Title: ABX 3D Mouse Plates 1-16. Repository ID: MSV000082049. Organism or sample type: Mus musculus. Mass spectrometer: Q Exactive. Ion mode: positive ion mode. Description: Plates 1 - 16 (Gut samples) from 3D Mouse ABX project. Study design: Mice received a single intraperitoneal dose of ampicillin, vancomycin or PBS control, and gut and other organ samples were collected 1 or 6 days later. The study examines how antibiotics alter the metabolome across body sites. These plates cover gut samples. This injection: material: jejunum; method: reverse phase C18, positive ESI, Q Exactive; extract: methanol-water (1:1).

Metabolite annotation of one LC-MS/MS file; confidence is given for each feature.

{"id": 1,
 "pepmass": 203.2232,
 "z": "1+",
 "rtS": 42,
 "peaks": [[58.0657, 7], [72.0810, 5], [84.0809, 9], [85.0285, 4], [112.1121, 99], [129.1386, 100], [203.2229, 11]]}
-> C10H26N4, seen as [M+H]+. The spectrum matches Spermine, N(CCCN)CCCCNCCCN (MSI level 2). (Organic nitrogen compounds > Organonitrogen compounds).
Fragment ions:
203.2229 precursor
129.1386 C7H17N2+ (C3H10N2 lost)
84.0809 C5H10N+ (C5H17N3 lost)
72.0810 C4H10N+ (C6H17N3 lost)
58.0657 C3H8N+ (C7H19N3 lost)

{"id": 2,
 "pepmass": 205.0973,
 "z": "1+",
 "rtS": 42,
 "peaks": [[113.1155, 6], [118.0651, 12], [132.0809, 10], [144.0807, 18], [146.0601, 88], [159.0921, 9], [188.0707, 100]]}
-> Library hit: Tryptophan; C11H12N2O2; [M+H]+; [nH]1cc(CC(N)C(=O)O)c2ccccc12. Alternative with the same formula: O=C(O)CNCc1c[nH]c2ccccc12. (Organoheterocyclic compounds > Indoles and derivatives).
Fragment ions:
188.0707 C11H10NO2+ (NH3 lost)
159.0921 C10H11N2+ (CH2O2 lost)
146.0601 C9H8NO+ (C2H5NO lost)
144.0807 C10H10N+ (CH3NO2 lost)
132.0809 C9H10N+ (C2H3NO2 lost)
118.0651 C8H8N+ (C3H5NO2 lost)

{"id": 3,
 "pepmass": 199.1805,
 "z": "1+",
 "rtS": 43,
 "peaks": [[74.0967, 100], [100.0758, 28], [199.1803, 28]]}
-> C11H23N2O+; most likely C11H22N2O as [M+H]+. No structure assigned. Likely class: Organic carbonic acids and derivatives. Estimated probability 0.96.
Fragment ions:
199.1803 precursor
100.0758 C5H10NO+ (C6H13N lost)
74.0967 C4H12N+ (C7H11NO lost)
Ranked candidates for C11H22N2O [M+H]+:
3-cyclohexyl-1,1-diethylurea, CCN(CC)C(=O)NC1CCCCC1: 0.20
something else: 0.80

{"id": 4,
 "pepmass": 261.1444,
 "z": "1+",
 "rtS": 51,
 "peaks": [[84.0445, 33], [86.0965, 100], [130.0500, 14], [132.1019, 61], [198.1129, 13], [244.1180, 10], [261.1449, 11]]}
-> Neutral formula C11H20N2O5 ([M+H]+); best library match gamma-Glutamylleucine, SMILES CC(C)CC(NC(=O)CCC(N)C(=O)O)C(=O)O. No standard was run, so an isomer is possible. (Carboxylic acids and derivatives).
Fragment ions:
261.1449 precursor
244.1180 C11H18NO5+ (NH3 lost)
198.1129 C10H16NO3+ (CH5NO2 lost)
132.1019 C6H14NO2+ (C5H7NO3 lost)
130.0500 C5H8NO3+ (C6H13NO2 lost)
86.0965 C5H12N+ (C6H9NO5 lost)
84.0445 C4H6NO+ (C7H15NO4 lost)

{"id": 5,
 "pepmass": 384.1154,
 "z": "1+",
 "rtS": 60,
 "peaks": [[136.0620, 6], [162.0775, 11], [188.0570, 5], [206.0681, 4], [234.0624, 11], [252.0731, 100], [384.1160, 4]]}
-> S-N6-succinyladenosine, C14H17N5O8, [M+H]+, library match (level 2). SMILES O=C(O)CC(Nc1ncnc2c1ncn2C1OC(CO)C(O)C1O)C(=O)O.
Fragment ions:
384.1160 precursor
252.0731 C9H10N5O4+ (C5H8O4 lost)
234.0624 C9H8N5O3+ (C5H10O5 lost)
206.0681 C8H8N5O2+ (C6H10O6 lost)
188.0570 C8H6N5O+ (C6H12O7 lost)
162.0775 C7H8N5+
136.0620 C5H6N5+ protonated adenine

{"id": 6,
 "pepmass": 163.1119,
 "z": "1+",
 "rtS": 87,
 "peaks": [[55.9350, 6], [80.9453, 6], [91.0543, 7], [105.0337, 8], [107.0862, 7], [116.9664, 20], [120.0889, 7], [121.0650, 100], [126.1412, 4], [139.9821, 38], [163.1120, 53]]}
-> C11H15O+; most likely C11H14O as [M+H]+. No structure assigned. Estimated probability 0.90.
Fragment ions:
163.1120 precursor
121.0650 C8H9O+ (C3H6 lost)
107.0862 C8H11+ (C3H4O lost)
105.0337 C7H5O+ (C4H10 lost)
91.0543 C7H7+ (C4H8O lost)
Ranked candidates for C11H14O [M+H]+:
4'-Isopropylacetophenone, CC(=O)c1ccc(C(C)C)cc1: 0.44
something else: 0.56

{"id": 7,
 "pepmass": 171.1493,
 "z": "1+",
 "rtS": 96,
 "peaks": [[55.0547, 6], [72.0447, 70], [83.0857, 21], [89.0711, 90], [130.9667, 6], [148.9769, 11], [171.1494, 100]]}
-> C9H19N2O+; most likely C9H18N2O as [M+H]+. No structure assigned. Estimated probability 0.90.
Fragment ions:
171.1494 precursor
89.0711 C3H9N2O+ (C6H10 lost)
83.0857 C6H11+ (C3H8N2O lost)
72.0447 C3H6NO+ (C6H13N lost)
55.0547 C4H7+ (C5H12N2O lost)
Ranked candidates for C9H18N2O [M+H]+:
3-Cyclohexyl-1,1-dimethylurea, CN(C)C(=O)NC1CCCCC1: 0.28
something else: 0.72

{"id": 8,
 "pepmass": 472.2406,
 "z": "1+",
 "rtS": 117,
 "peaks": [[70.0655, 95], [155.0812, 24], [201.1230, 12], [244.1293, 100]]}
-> Composition C20H34N5O8+; not identified further. Likely class: Polypeptides. Estimated probability 0.95.
Fragment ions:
244.1293 C10H18N3O4+
201.1230 C9H17N2O3+
155.0812 C7H11N2O2+
70.0655 C4H8N+

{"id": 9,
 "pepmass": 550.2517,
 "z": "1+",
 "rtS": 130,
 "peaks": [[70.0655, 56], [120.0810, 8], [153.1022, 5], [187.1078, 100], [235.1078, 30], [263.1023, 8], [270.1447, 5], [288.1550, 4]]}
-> Composition C25H36N5O9+; not identified further. Likely class: Polypeptides. Estimated probability 0.97.
Fragment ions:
288.1550 C12H22N3O5+
270.1447 C12H20N3O4+
263.1023 C13H15N2O4+
235.1078 C12H15N2O3+
187.1078 C8H15N2O3+
153.1022 C8H13N2O+
120.0810 C8H10N+
70.0655 C4H8N+

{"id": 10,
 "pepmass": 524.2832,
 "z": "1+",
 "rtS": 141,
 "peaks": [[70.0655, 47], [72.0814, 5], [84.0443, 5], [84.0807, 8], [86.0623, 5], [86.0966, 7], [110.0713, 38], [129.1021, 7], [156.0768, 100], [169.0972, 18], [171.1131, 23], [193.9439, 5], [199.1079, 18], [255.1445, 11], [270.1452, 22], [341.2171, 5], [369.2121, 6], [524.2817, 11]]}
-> C23H38N7O7+; most likely C23H37N7O7 as [M+H]+. No structure assigned. Likely class: Polypeptides. Estimated probability 0.93.
Fragment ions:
524.2817 precursor
270.1452 C12H20N3O4+
199.1079 C9H15N2O3+
171.1131 C8H15N2O2+
169.0972 C8H13N2O2+
156.0768 C6H10N3O2+
129.1021 C6H13N2O+
110.0713 C5H8N3+
86.0966 C5H12N+
84.0807 C5H10N+
84.0443 C4H6NO+
72.0814 C4H10N+
70.0655 C4H8N+
Ranked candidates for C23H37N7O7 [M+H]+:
CC(NC(=O)C1CCCN1C(=O)C(N)C(C)O)C(=O)NC(C(=O)NC(Cc1cnc[nH]1)C(=O)O)C(C)C (in silico): 0.18
something else: 0.82

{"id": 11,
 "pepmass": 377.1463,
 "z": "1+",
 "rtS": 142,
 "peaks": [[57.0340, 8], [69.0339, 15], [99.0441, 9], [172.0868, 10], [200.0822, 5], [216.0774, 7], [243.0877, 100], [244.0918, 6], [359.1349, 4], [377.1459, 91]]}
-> [M+H]+ of Riboflavin (C17H20N4O6); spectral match. Cc1cc2nc3c(O)nc(=O)nc-3n(CC(O)C(O)C(O)CO)c2cc1C. (Organoheterocyclic compounds / Pteridines and derivatives).
Fragment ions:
377.1459 precursor
359.1349 C17H19N4O5+ (H2O lost)
243.0877 C12H11N4O2+ (C5H10O4 lost)
216.0774 C11H10N3O2+ (C6H11NO4 lost)
200.0822 C11H10N3O+ (C6H11NO5 lost)
172.0868 C10H10N3+
99.0441 C5H7O2+
69.0339 C4H5O+
57.0340 C3H5O+

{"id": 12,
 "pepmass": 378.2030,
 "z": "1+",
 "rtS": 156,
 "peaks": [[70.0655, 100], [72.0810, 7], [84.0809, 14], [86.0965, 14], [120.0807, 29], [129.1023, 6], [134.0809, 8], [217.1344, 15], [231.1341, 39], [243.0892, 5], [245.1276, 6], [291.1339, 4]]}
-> C19H28N3O5+; most likely C19H27N3O5 as [M+H]+. No structure assigned. Estimated probability 0.98.
Fragment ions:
291.1339 C15H19N2O4+ (C4H9NO lost)
231.1341 C10H19N2O4+ (C9H9NO lost)
217.1344 C13H17N2O+ (C6H11NO4 lost)
134.0809 C5H12NO3+
129.1023 C6H13N2O+
120.0807 C8H10N+
86.0965 C5H12N+
84.0809 C5H10N+
72.0810 C4H10N+
70.0655 C4H8N+
